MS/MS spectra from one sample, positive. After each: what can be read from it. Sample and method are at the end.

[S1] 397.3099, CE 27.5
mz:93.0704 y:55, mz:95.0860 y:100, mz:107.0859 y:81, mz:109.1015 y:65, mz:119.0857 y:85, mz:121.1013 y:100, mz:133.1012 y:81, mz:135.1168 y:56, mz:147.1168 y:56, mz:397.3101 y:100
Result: The ion is C27H41O2+. Confidence 0.99.
Fragment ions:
93.0704 C7H9+
95.0860 C7H11+
107.0859 C8H11+
109.1015 C8H13+
119.0857 C9H11+
121.1013 C9H13+
133.1012 C10H13+
135.1168 C10H15+
147.1168 C11H15+
397.3101 C27H41O2+ precursor

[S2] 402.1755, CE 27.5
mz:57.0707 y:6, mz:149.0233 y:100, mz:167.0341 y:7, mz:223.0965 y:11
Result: Ion C18H28NO9+, likely [M+NH4]+ of C18H24O9; structure open. Class: Organooxygen compounds. Confidence 1.00.
Possible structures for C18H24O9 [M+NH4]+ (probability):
CCCCOC(=O)c1ccccc1C(=O)OC1OC(CO)C(O)C(O)C1O (in silico) (0.20)
CCCCC1(O)OC(=O)c2cccc(OC3OC(CO)C(O)C(O)C3O)c21 (0.05)
not listed (0.75)
Fragment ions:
57.0707 C4H9+
149.0233 C8H5O3+
167.0341 C8H7O4+
223.0965 C12H15O4+ (loss of C6H13NO5)

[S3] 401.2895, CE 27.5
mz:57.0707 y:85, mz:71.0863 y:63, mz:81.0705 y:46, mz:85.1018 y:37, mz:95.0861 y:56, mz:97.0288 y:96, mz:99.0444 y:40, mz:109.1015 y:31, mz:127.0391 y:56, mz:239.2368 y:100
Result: The ion is C22H41O6+. Confidence 1.00.
Fragment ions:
57.0707 C4H9+
71.0863 C5H11+
81.0705 C6H9+
85.1018 C6H13+
95.0861 C7H11+
97.0288 C5H5O2+
99.0444 C5H7O2+
109.1015 C8H13+
127.0391 C6H7O3+
239.2368 C16H31O+ (loss of C6H10O5)

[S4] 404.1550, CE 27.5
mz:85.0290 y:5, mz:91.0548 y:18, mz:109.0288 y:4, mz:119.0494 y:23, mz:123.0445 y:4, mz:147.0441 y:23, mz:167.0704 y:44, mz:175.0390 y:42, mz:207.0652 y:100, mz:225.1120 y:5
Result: Ion C17H26NO10+, likely [M+NH4]+ of C17H22O10; structure open. Confidence 0.95.
Possible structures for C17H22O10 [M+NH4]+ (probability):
Sinapic acid O-glucoside, COc1cc(C=CC(=O)O)cc(OC)c1OC1OC(CO)C(O)C(O)C1O (0.49)
Sinapoylhexoside, COc1cc(C=CC(=O)OC2OC(CO)C(O)C(O)C2O)cc(OC)c1O (0.18)
not listed (0.33)
Fragment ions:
85.0290 C4H5O2+
91.0548 C7H7+
109.0288 C6H5O2+
119.0494 C8H7O+
147.0441 C9H7O2+
167.0704 C9H11O3+
175.0390 C10H7O3+
207.0652 C11H11O4+ (loss of C6H15NO6)
225.1120 C12H17O4+ (loss of C5H9NO6)

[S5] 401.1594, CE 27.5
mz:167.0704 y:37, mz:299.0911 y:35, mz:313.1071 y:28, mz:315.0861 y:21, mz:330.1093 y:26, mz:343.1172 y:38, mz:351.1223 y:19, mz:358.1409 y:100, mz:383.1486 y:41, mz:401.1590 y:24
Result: The ion is C22H25O7+. Confidence 0.99.
Fragment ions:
167.0704 C9H11O3+
299.0911 C17H15O5+ (loss of C5H10O2)
313.1071 C18H17O5+ (loss of C4H8O2)
315.0861 C17H15O6+ (loss of C5H10O)
330.1093 C18H18O6+•
343.1172 C19H19O6+ (loss of C3H6O)
351.1223 C21H19O5+ (loss of CH6O2)
358.1409 C20H22O6+•
383.1486 C22H23O6+ (loss of H2O)
401.1590 C22H25O7+ precursor

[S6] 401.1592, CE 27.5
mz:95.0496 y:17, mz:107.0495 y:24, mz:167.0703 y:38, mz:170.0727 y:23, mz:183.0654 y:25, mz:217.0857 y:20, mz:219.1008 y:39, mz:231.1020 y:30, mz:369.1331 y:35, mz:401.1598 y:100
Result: The ion is C22H25O7+. Confidence 1.00.
Possible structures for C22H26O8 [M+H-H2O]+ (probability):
COc1cc2c(c(OC)c1O)C1c3c(cc(OC)c(O)c3OC)OCC(C2)C1CO (0.07)
syringaresinol, COc1cc(C2OCC3C(c4cc(OC)c(O)c(OC)c4)OCC23)cc(OC)c1O (0.05)
not listed (0.88)
Fragment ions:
95.0496 C6H7O+
107.0495 C7H7O+
167.0703 C9H11O3+
170.0727 C12H10O+•
183.0654 C9H11O4+
217.0857 C13H13O3+ (loss of C9H12O4)
219.1008 C13H15O3+ (loss of C9H10O4)
231.1020 C14H15O3+ (loss of C8H10O4)
369.1331 C21H21O6+ (loss of CH4O)
401.1598 C22H25O7+ precursor

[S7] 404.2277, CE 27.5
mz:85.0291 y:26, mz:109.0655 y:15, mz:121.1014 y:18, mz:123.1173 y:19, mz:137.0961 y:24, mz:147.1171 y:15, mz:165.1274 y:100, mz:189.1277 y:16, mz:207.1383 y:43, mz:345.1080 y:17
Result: Ion C19H34NO8+, likely [M+NH4]+ of C19H30O8; structure open. Confidence 0.97.
Possible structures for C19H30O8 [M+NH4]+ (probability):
CC(=O)CCC1=C(C)C(=O)C(OC2OC(CO)C(O)C(O)C2O)CC1(C)C (0.07)
CC(=O)C=CC12OC1(C)CC(OC1OC(CO)C(O)C(O)C1O)CC2(C)C (0.03)
not listed (0.90)
Fragment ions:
85.0291 C4H5O2+
109.0655 C7H9O+
121.1014 C9H13+
123.1173 C9H15+
137.0961 C9H13O+
147.1171 C11H15+
165.1274 C11H17O+
189.1277 C13H17O+
207.1383 C13H19O2+ (loss of C6H15NO6)

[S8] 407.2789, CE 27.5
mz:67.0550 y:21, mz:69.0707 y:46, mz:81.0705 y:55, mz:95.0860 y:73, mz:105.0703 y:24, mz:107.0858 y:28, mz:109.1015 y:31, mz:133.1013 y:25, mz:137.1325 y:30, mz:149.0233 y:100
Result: Ion C24H39O5+, likely [M+H]+ of C24H38O5; structure open. Confidence 0.92.
Fragment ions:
67.0550 C5H7+
69.0707 C5H9+
81.0705 C6H9+
95.0860 C7H11+
105.0703 C8H9+
107.0858 C8H11+
109.1015 C8H13+
133.1013 C10H13+
137.1325 C10H17+
149.0233 C8H5O3+

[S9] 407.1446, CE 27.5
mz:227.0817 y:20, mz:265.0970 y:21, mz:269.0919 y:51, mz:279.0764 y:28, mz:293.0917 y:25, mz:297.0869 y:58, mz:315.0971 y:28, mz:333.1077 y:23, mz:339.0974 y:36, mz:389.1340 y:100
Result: Ion C19H23N2O8+, likely [M+H]+ of C19H22N2O8; structure open. Confidence 0.93.
Fragment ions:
227.0817 C13H11N2O2+ (loss of C6H12O6)
265.0970 C16H13N2O2+ (loss of C3H10O6)
269.0919 C15H13N2O3+ (loss of C4H10O5)
279.0764 C16H11N2O3+ (loss of C3H12O5)
293.0917 C17H13N2O3+ (loss of C2H10O5)
297.0869 C16H13N2O4+ (loss of C3H10O4)
315.0971 C16H15N2O5+ (loss of C3H8O3)
333.1077 C16H17N2O6+ (loss of C3H6O2)
339.0974 C18H15N2O5+ (loss of CH8O3)
389.1340 C19H21N2O7+ (loss of H2O)

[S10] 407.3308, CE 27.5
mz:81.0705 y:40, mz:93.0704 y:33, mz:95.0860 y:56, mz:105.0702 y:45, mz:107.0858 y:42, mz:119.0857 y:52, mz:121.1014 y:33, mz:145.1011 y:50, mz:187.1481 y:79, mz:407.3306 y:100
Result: The ion is C29H43O+. Class: Prenol lipids. Confidence 0.95.
Fragment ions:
81.0705 C6H9+
93.0704 C7H9+
95.0860 C7H11+
105.0702 C8H9+
107.0858 C8H11+
119.0857 C9H11+
121.1014 C9H13+
145.1011 C11H13+
187.1481 C14H19+
407.3306 C29H43O+ precursor

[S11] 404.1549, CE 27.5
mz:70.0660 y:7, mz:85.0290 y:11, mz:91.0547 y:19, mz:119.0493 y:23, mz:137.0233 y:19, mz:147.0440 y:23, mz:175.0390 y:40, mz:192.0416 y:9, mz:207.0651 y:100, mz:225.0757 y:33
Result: The ion is C17H26NO10+. Confidence 1.00.
Fragment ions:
85.0290 C4H5O2+
91.0547 C7H7+
119.0493 C8H7O+
137.0233 C7H5O3+
147.0440 C9H7O2+
175.0390 C10H7O3+
207.0651 C11H11O4+ (loss of C6H15NO6)
225.0757 C11H13O5+ (loss of C6H13NO5)

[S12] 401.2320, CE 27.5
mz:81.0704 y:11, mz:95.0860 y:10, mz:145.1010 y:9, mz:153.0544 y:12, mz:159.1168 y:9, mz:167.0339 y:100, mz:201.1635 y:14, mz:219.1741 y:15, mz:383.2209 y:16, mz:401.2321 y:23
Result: The ion is C24H33O5+. Confidence 0.99.
Fragment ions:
81.0704 C6H9+
95.0860 C7H11+
145.1010 C11H13+
153.0544 C8H9O3+
159.1168 C12H15+
167.0339 C8H7O4+
201.1635 C15H21+
219.1741 C15H23O+ (loss of C9H10O4)
401.2321 C24H33O5+ precursor

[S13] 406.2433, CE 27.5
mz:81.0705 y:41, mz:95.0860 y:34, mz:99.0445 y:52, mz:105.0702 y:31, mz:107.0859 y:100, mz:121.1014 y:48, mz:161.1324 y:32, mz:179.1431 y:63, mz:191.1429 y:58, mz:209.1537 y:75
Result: Ion C19H36NO8+, likely [M+NH4]+ of C19H32O8; structure open. Confidence 0.97.
Fragment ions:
81.0705 C6H9+
95.0860 C7H11+
99.0445 C5H7O2+
105.0702 C8H9+
107.0859 C8H11+
121.1014 C9H13+
161.1324 C12H17+
179.1431 C12H19O+
191.1429 C13H19O+
209.1537 C13H21O2+ (loss of C6H15NO6)

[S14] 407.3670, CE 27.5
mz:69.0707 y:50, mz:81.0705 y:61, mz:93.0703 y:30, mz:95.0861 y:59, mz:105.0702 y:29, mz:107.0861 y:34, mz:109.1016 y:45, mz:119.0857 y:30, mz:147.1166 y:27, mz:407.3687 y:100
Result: The ion is C30H47+. Confidence 0.97.
Fragment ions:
69.0707 C5H9+
81.0705 C6H9+
93.0703 C7H9+
95.0861 C7H11+
105.0702 C8H9+
107.0861 C8H11+
109.1016 C8H13+
119.0857 C9H11+
147.1166 C11H15+
407.3687 C30H47+ precursor

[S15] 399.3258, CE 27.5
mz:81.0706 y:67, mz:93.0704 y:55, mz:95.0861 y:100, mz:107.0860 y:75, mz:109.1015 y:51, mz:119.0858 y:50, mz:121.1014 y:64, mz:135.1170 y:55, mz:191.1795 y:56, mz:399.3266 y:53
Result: The ion is C27H43O2+. Confidence 0.98.
Fragment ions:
81.0706 C6H9+
93.0704 C7H9+
95.0861 C7H11+
107.0860 C8H11+
109.1015 C8H13+
119.0858 C9H11+
121.1014 C9H13+
135.1170 C10H15+
191.1795 C14H23+
399.3266 C27H43O2+ precursor

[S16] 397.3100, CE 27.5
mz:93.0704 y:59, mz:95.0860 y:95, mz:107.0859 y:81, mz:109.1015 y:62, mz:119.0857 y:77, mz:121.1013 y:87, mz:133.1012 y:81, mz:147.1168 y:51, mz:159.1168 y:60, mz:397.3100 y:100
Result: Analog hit: Ursolic acid | CC1CCC2(C(=O)O)CCC3(C)C(=CCC4C5(C)CCC(O)C(C)(C)C5CCC43C)C2C1C | [M+H-H2O]+ | delta -42.0470 | -C3H6. Ion formula C27H41O2+. The formula is firmer than the structure.
Fragment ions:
93.0704 C7H9+
95.0860 C7H11+
107.0859 C8H11+
109.1015 C8H13+
119.0857 C9H11+
121.1013 C9H13+
133.1012 C10H13+
147.1168 C11H15+
159.1168 C12H15+
397.3100 C27H41O2+ precursor

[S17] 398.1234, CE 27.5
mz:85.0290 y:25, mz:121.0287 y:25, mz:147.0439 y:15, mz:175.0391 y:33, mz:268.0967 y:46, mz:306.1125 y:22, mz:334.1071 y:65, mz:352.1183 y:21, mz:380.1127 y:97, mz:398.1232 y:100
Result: Ion C21H20NO7+, likely [M+H]+ of C21H19NO7; structure open. Confidence 0.78.
Fragment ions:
85.0290 C4H5O2+
121.0287 C7H5O2+
147.0439 C9H7O2+
175.0391 C10H7O3+
268.0967 C16H14NO3+ (loss of C5H6O4)
306.1125 C19H16NO3+ (loss of C2H4O4)
334.1071 C20H16NO4+ (loss of CH2O2 + H2O)
352.1183 C20H18NO5+ (loss of CH2O2)
380.1127 C21H18NO6+ (loss of H2O)
398.1232 C21H20NO7+ precursor

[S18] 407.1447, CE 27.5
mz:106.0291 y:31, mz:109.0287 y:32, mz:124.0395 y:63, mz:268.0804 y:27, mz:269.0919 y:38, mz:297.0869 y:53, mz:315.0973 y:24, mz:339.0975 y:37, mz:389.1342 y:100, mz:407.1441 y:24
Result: Ion C19H23N2O8+, likely [M+H]+ of C19H22N2O8; structure open. Confidence 0.90.
Fragment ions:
106.0291 C6H4NO+
109.0287 C6H5O2+
124.0395 C6H6NO2+
269.0919 C15H13N2O3+ (loss of C4H10O5)
297.0869 C16H13N2O4+ (loss of C3H10O4)
315.0973 C16H15N2O5+ (loss of C3H8O3)
339.0975 C18H15N2O5+ (loss of CH8O3)
389.1342 C19H21N2O7+ (loss of H2O)
407.1441 C19H23N2O8+ precursor

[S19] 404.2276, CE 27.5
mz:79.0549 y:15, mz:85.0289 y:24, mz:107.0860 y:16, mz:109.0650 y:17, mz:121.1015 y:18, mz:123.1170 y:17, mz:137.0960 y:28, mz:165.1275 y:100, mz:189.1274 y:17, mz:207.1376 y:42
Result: Ion C19H34NO8+, likely [M+NH4]+ of C19H30O8; structure open. Confidence 0.96.
Possible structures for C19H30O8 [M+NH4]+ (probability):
CC(=O)CCC1=C(C)C(=O)C(OC2OC(CO)C(O)C(O)C2O)CC1(C)C (0.07)
CC(=O)C=CC12OC1(C)CC(OC1OC(CO)C(O)C(O)C1O)CC2(C)C (0.03)
not listed (0.90)
Fragment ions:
79.0549 C6H7+
85.0289 C4H5O2+
107.0860 C8H11+
109.0650 C7H9O+
121.1015 C9H13+
123.1170 C9H15+
137.0960 C9H13O+
165.1275 C11H17O+
189.1274 C13H17O+
207.1376 C13H19O2+ (loss of C6H15NO6)

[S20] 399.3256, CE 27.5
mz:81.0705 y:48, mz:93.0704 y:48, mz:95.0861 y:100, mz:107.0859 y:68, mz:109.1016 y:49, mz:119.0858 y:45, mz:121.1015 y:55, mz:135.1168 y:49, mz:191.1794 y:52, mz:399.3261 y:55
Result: The ion is C27H43O2+. Class: Steroids and steroid derivatives. Confidence 0.99.
Possible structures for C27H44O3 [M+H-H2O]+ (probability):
3-Epicabraleahydroxylactone, CC1(C2CCC3(C)C2CCC2C4(C)CCC(O)C(C)(C)C4CCC23C)CCC(=O)O1 (0.19)
not listed (0.81)
Fragment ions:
81.0705 C6H9+
93.0704 C7H9+
95.0861 C7H11+
107.0859 C8H11+
109.1016 C8H13+
119.0858 C9H11+
121.1015 C9H13+
135.1168 C10H15+
191.1794 C14H23+
399.3261 C27H43O2+ precursor

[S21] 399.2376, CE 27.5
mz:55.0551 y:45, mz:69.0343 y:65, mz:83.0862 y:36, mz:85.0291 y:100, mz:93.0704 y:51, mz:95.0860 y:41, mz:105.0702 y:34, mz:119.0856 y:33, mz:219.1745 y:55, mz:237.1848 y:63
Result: Ion C21H35O7+, likely [M+H]+ of C21H34O7; structure open. Confidence 0.92.
Fragment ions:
55.0551 C4H7+
69.0343 C4H5O+
83.0862 C6H11+
85.0291 C4H5O2+
93.0704 C7H9+
95.0860 C7H11+
105.0702 C8H9+
119.0856 C9H11+
219.1745 C15H23O+ (loss of C6H12O6)
237.1848 C15H25O2+ (loss of C6H10O5)

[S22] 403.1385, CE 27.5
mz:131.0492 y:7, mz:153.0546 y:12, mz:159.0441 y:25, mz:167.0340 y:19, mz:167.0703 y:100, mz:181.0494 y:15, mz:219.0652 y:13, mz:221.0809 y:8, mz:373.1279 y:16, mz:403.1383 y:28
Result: The ion is C21H23O8+. Confidence 0.98.
Fragment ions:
131.0492 C9H7O+
153.0546 C8H9O3+
159.0441 C10H7O2+
167.0340 C8H7O4+
167.0703 C9H11O3+
181.0494 C9H9O4+
219.0652 C12H11O4+ (loss of C9H12O4)
221.0809 C12H13O4+ (loss of C9H10O4)
373.1279 C20H21O7+ (loss of CH2O)
403.1383 C21H23O8+ precursor

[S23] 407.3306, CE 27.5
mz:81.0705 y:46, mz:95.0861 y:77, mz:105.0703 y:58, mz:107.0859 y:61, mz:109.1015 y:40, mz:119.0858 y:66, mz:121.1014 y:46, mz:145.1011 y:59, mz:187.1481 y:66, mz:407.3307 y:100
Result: The ion is C29H43O+. Confidence 0.97.
Fragment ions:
81.0705 C6H9+
95.0861 C7H11+
105.0703 C8H9+
107.0859 C8H11+
109.1015 C8H13+
119.0858 C9H11+
121.1014 C9H13+
145.1011 C11H13+
187.1481 C14H19+
407.3307 C29H43O+ precursor

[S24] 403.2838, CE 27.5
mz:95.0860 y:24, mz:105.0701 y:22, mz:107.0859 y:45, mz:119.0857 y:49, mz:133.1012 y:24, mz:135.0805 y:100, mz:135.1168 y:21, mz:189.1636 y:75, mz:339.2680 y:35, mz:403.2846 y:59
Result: Ion C25H39O4+, likely [M+H]+ of C25H38O4; structure open. Confidence 0.76.
Fragment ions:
95.0860 C7H11+
105.0701 C8H9+
107.0859 C8H11+
119.0857 C9H11+
133.1012 C10H13+
135.0805 C9H11O+
135.1168 C10H15+
189.1636 C14H21+
339.2680 C24H35O+ (loss of CH2O2 + H2O)
403.2846 C25H39O4+ precursor

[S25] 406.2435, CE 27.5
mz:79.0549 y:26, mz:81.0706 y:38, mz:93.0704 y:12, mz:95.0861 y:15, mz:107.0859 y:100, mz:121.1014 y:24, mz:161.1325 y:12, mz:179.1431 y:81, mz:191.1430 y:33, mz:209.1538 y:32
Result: Ion C19H36NO8+, likely [M+NH4]+ of C19H32O8; structure open. Confidence 1.00.
Fragment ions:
79.0549 C6H7+
81.0706 C6H9+
93.0704 C7H9+
95.0861 C7H11+
107.0859 C8H11+
121.1014 C9H13+
161.1325 C12H17+
179.1431 C12H19O+
191.1430 C13H19O+
209.1538 C13H21O2+ (loss of C6H15NO6)

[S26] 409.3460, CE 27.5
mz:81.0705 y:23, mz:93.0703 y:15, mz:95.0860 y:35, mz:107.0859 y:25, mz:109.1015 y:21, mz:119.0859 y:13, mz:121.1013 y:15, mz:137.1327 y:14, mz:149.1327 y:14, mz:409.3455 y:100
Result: The ion is C29H45O+. Confidence 1.00.
Fragment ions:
81.0705 C6H9+
93.0703 C7H9+
95.0860 C7H11+
107.0859 C8H11+
109.1015 C8H13+
119.0859 C9H11+
121.1013 C9H13+
137.1327 C10H17+
149.1327 C11H17+
409.3455 C29H45O+ precursor

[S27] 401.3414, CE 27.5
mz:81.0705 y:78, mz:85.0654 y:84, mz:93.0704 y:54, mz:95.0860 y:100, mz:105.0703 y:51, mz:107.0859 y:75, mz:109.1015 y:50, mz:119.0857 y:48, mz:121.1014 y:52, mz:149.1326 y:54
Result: The ion is C27H45O2+. Confidence 0.99.
Fragment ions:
81.0705 C6H9+
85.0654 C5H9O+
93.0704 C7H9+
95.0860 C7H11+
105.0703 C8H9+
107.0859 C8H11+
109.1015 C8H13+
119.0857 C9H11+
121.1014 C9H13+
149.1326 C11H17+

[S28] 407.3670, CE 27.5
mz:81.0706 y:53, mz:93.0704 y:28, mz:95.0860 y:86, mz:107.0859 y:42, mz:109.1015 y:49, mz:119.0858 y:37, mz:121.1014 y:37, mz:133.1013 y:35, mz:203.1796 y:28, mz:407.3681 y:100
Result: The ion is C30H47+. Confidence 0.97.
Fragment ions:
81.0706 C6H9+
93.0704 C7H9+
95.0860 C7H11+
107.0859 C8H11+
109.1015 C8H13+
119.0858 C9H11+
121.1014 C9H13+
133.1013 C10H13+
203.1796 C15H23+
407.3681 C30H47+ precursor

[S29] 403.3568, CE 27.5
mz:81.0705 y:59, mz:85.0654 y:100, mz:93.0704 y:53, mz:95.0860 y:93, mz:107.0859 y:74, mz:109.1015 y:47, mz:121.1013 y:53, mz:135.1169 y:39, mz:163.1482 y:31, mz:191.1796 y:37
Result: The ion is C27H47O2+. Confidence 1.00.
Fragment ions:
81.0705 C6H9+
85.0654 C5H9O+
93.0704 C7H9+
95.0860 C7H11+
107.0859 C8H11+
109.1015 C8H13+
121.1013 C9H13+
135.1169 C10H15+
163.1482 C12H19+
191.1796 C14H23+

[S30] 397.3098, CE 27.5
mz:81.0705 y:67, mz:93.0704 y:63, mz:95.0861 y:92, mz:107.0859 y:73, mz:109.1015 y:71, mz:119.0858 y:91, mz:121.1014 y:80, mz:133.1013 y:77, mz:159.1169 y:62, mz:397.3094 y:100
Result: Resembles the [M+H-H2O]+ spectrum of Ursolic acid (CC1CCC2(C(=O)O)CCC3(C)C(=CCC4C5(C)CCC(O)C(C)(C)C5CCC43C)C2C1C, m/z 439.3571); the precursor differs by -C3H6. That gives C27H41O2+. Treat the relationship as a lead only.
Fragment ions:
81.0705 C6H9+
93.0704 C7H9+
95.0861 C7H11+
107.0859 C8H11+
109.1015 C8H13+
119.0858 C9H11+
121.1014 C9H13+
133.1013 C10H13+
159.1169 C12H15+
397.3094 C27H41O2+ precursor

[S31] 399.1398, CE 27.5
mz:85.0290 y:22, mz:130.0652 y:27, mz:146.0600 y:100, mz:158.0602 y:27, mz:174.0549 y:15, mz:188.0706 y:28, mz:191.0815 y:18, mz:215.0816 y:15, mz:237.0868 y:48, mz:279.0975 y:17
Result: Ion C17H23N2O9+, likely [M+H]+ of C17H22N2O9; structure open. Confidence 0.97.
Fragment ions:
85.0290 C4H5O2+
130.0652 C9H8N+
146.0600 C9H8NO+
158.0602 C10H8NO+
174.0549 C10H8NO2+
188.0706 C11H10NO2+
191.0815 C10H11N2O2+
215.0816 C12H11N2O2+ (loss of C5H12O7)
237.0868 C11H13N2O4+ (loss of C6H10O5)
279.0975 C13H15N2O5+ (loss of C4H8O4)

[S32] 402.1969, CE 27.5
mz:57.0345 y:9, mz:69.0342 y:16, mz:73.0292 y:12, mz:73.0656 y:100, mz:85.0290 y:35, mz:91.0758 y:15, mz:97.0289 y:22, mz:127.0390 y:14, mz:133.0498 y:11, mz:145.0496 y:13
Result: Ion C15H32NO11+, likely [M+NH4]+ of C15H28O11; structure open. Confidence 0.96.
Fragment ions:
57.0345 C3H5O+
69.0342 C4H5O+
73.0292 C3H5O2+
73.0656 C4H9O+
85.0290 C4H5O2+
91.0758 C4H11O2+
97.0289 C5H5O2+
127.0390 C6H7O3+
133.0498 C5H9O4+
145.0496 C6H9O4+

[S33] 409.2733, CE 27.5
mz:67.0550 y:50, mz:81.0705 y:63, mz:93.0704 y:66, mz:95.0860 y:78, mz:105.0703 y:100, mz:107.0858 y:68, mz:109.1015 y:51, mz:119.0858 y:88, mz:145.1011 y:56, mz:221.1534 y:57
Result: The ion is C27H37O3+. Confidence 0.99.
Fragment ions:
67.0550 C5H7+
81.0705 C6H9+
93.0704 C7H9+
95.0860 C7H11+
105.0703 C8H9+
107.0858 C8H11+
109.1015 C8H13+
119.0858 C9H11+
145.1011 C11H13+
221.1534 C14H21O2+ (loss of C13H16O)

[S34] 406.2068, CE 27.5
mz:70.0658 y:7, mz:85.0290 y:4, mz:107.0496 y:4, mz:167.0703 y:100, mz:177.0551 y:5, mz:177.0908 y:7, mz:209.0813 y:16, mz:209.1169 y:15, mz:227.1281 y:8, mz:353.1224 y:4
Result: Ion C18H32NO9+, likely [M+NH4]+ of C18H28O9; structure open. Confidence 0.96.
Fragment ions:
107.0496 C7H7O+
167.0703 C9H11O3+
177.0551 C10H9O3+
177.0908 C11H13O2+
209.0813 C11H13O4+ (loss of C7H19NO5)
209.1169 C12H17O3+ (loss of C6H15NO6)
227.1281 C12H19O4+ (loss of C6H13NO5)

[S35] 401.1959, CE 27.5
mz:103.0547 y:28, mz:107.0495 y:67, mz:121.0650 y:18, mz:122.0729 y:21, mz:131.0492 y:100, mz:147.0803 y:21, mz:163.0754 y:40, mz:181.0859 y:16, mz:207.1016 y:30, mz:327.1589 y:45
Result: Tentative composition C23H29O6+. Confidence 0.84.
Fragment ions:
103.0547 C8H7+
107.0495 C7H7O+
121.0650 C8H9O+
122.0729 C8H10O+•
131.0492 C9H7O+
147.0803 C10H11O+
163.0754 C10H11O2+
181.0859 C10H13O3+
207.1016 C12H15O3+ (loss of C11H14O3)
327.1589 C20H23O4+ (loss of C3H6O2)

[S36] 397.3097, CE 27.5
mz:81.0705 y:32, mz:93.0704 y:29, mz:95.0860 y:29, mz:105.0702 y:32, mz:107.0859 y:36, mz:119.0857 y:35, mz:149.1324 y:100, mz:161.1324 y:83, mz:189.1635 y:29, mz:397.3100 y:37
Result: The ion is C27H41O2+. Class: Steroids and steroid derivatives. Confidence 1.00.
Fragment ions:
81.0705 C6H9+
93.0704 C7H9+
95.0860 C7H11+
105.0702 C8H9+
107.0859 C8H11+
119.0857 C9H11+
149.1324 C11H17+
161.1324 C12H17+
189.1635 C14H21+
397.3100 C27H41O2+ precursor

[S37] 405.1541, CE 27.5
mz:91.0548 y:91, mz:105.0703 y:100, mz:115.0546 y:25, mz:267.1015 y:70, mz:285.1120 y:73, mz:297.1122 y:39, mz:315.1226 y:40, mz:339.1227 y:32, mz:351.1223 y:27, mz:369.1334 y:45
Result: Ion C21H25O8+, likely [M+H]+ of C21H24O8; structure open. Confidence 0.86.
Possible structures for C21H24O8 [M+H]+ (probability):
COc1cc(O)c(C(=O)CCc2ccccc2)c(O)c1C1OCC(O)C(O)C1O (in silico) (0.06)
COc1cc(O)c(C2OCC(O)C(O)C2O)c(O)c1C(=O)CCc1ccccc1 (in silico) (0.04)
not listed (0.90)
Fragment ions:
91.0548 C7H7+
105.0703 C8H9+
115.0546 C9H7+
267.1015 C17H15O3+ (loss of C4H10O5)
285.1120 C17H17O4+ (loss of C4H8O4)
297.1122 C18H17O4+ (loss of C3H8O4)
315.1226 C18H19O5+ (loss of C3H6O3)
339.1227 C20H19O5+ (loss of CH6O3)
351.1223 C21H19O5+ (loss of 3 H2O)
369.1334 C21H21O6+ (loss of 2 H2O)

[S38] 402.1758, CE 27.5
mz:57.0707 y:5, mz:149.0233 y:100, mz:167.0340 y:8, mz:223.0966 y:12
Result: Ion C18H28NO9+, likely [M+NH4]+ of C18H24O9; structure open. Class: Organooxygen compounds. Confidence 1.00.
Possible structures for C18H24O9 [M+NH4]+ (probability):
CCCCOC(=O)c1ccccc1C(=O)OC1OC(CO)C(O)C(O)C1O (in silico) (0.20)
CCCCC1(O)OC(=O)c2cccc(OC3OC(CO)C(O)C(O)C3O)c21 (0.05)
not listed (0.75)
Fragment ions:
57.0707 C4H9+
149.0233 C8H5O3+
167.0340 C8H7O4+
223.0966 C12H15O4+ (loss of C6H13NO5)

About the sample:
Species named by the depositors: Carya illinoinensis
Acquired on: Q Exactive
Study: Reference metabolome of Carya illinoinensis, several tissues, redundant spectra removed
